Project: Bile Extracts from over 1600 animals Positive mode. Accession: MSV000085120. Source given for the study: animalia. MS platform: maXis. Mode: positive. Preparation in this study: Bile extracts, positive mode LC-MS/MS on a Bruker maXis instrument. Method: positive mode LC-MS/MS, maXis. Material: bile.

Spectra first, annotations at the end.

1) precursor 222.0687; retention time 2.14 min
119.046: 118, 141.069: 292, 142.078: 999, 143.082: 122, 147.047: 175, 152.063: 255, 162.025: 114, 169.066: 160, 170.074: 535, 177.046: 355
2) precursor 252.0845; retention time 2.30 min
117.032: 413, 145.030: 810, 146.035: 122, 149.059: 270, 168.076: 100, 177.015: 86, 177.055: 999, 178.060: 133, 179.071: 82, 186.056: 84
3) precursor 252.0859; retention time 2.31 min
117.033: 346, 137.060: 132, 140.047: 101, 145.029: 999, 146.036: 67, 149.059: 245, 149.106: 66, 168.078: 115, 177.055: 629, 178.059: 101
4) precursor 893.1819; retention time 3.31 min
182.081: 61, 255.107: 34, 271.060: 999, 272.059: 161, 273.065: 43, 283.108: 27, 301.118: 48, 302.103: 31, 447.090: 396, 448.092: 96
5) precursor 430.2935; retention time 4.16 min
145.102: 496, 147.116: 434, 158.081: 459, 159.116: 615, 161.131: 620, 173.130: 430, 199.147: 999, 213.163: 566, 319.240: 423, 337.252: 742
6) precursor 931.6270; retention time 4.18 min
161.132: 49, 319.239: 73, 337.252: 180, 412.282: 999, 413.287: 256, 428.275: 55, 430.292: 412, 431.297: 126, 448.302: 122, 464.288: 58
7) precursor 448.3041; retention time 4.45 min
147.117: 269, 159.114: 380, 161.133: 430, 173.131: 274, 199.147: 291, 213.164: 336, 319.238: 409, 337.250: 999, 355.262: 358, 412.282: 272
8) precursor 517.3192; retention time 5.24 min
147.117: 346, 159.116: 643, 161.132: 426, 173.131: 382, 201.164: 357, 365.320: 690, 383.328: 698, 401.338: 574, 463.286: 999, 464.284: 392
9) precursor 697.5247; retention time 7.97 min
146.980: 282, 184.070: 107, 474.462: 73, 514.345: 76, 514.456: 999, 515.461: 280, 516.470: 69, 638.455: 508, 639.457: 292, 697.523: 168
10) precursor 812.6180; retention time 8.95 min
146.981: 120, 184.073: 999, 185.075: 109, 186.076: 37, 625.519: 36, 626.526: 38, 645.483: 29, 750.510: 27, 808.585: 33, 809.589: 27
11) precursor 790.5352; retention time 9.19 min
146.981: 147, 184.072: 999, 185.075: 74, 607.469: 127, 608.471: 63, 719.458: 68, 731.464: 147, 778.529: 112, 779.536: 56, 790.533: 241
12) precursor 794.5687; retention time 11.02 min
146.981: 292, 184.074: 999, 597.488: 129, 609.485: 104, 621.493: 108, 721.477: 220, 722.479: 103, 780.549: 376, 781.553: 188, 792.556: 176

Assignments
1 (222.0687): Composition C12H13ClNO+; not identified further.
Annotated peaks: m/z 141.069 C11H9+; m/z 142.078 C11H10+•; m/z 152.063 C12H8+•; m/z 177.046 C11H10Cl+
2 (252.0845): Composition C12H14NO5+; not identified further.
Annotated peaks: m/z 117.032 C8H5O+; m/z 149.059 C9H9O2+; m/z 177.055 C10H9O3+; m/z 179.071 C10H11O3+; m/z 186.056 C11H8NO2+
3 (252.0859): Composition C12H14NO5+; not identified further.
Annotated peaks: m/z 117.033 C8H5O+; m/z 137.060 C8H9O2+; m/z 140.047 C7H8O3+•; m/z 145.029 C9H5O2+; m/z 149.059 C9H9O2+; m/z 168.078 C9H12O3+•; m/z 177.055 C10H9O3+
4 (893.1819): Composition C42H37O22+; not identified further.
Candidates for C21H18O11 [2M+H]+, with the chance of each: 30% apigenin-7-O-glucuronide, O=C(O)C1OC(Oc2cc(O)c3c(=O)cc(-c4ccc(O)cc4)oc3c2)C(O)C(O)C1O; 13% baicalin, O=C(O)C1OC(Oc2cc3oc(-c4ccccc4)cc(=O)c3c(O)c2O)C(O)C(O)C1O; 6% O=C(O)C1OC(Oc2cc(O)c3c(=O)c(-c4ccc(O)cc4)coc3c2)C(O)C(O)C1O; 51% none of these
Annotated peaks: m/z 271.060 C15H11O5+; m/z 447.090 C21H19O11+
5 (430.2935): Composition C26H40NO4+; not identified further. Class: Steroids and steroid derivatives.
Annotated peaks: m/z 147.116 C11H15+; m/z 158.081 C7H12NO3+; m/z 159.116 C12H15+; m/z 161.131 C12H17+; m/z 199.147 C15H19+; m/z 213.163 C16H21+; m/z 319.240 C24H31+; m/z 337.252 C24H33O+
6 (931.6270): Composition C52H87N2O12+; not identified further. Class: Steroids and steroid derivatives.
Candidates for C26H43NO6 [2M+H]+, with the chance of each: 30% glycocholic acid, CC(CCC(=O)NCC(=O)O)C1CCC2C3C(O)CC4CC(O)CCC4(C)C3CC(O)C12C; 70% none of these
Annotated peaks: m/z 161.132 C12H17+; m/z 337.252 C24H33O+; m/z 412.282 C26H38NO3+; m/z 430.292 C26H40NO4+
7 (448.3041): Composition C26H42NO5+; not identified further. Class: Steroids and steroid derivatives.
Annotated peaks: m/z 147.117 C11H15+; m/z 161.133 C12H17+; m/z 173.131 C13H17+; m/z 199.147 C15H19+; m/z 213.164 C16H21+; m/z 337.250 C24H33O+; m/z 355.262 C24H35O2+; m/z 412.282 C26H38NO3+
8 (517.3192): Likely formula C27H48O7S ([M+H]+, ion C27H49O7S+). Class: Steroids and steroid derivatives.
Candidates for C27H48O7S [M+H]+, with the chance of each: 13% CC(CCCC(C)C1CCC2C3C(O)CC4CC(O)CCC4(C)C3CC(O)C12C)COS(=O)(=O)O (in silico); 87% none of these
Annotated peaks: m/z 147.117 C11H15+; m/z 159.116 C12H15+; m/z 161.132 C12H17+; m/z 173.131 C13H17+; m/z 201.164 C15H21+; m/z 463.286 C27H43O4S+
9 (697.5247): Likely formula C37H75N2O6P ([M+Na]+, ion C37H75N2NaO6P+). Class: Sphingolipids.
Annotated peaks: m/z 474.462 C30H61NNaO+; m/z 638.455 C34H66NNaO6P+; m/z 697.523 C37H75N2NaO6P+ precursor
10 (812.6180): Likely formula C46H86NO8P ([M+H]+, ion C46H87NO8P+). Class: Glycerophospholipids.
11 (790.5352): Composition C43H78NNaO8P+; not identified further. Class: Glycerophospholipids.
Annotated peaks: m/z 146.981 C2H5NaO4P+; m/z 719.458 C39H69NaO8P+; m/z 731.464 C40H69NaO8P+; m/z 790.533 C43H78NNaO8P+ precursor
12 (794.5687): Likely formula C45H80NO8P ([M+H]+, ion C45H81NO8P+). Class: Glycerophospholipids.
Annotated peaks: m/z 597.488 C39H65O4+; m/z 721.477 C41H70O8P+; m/z 780.549 C44H79NO8P+
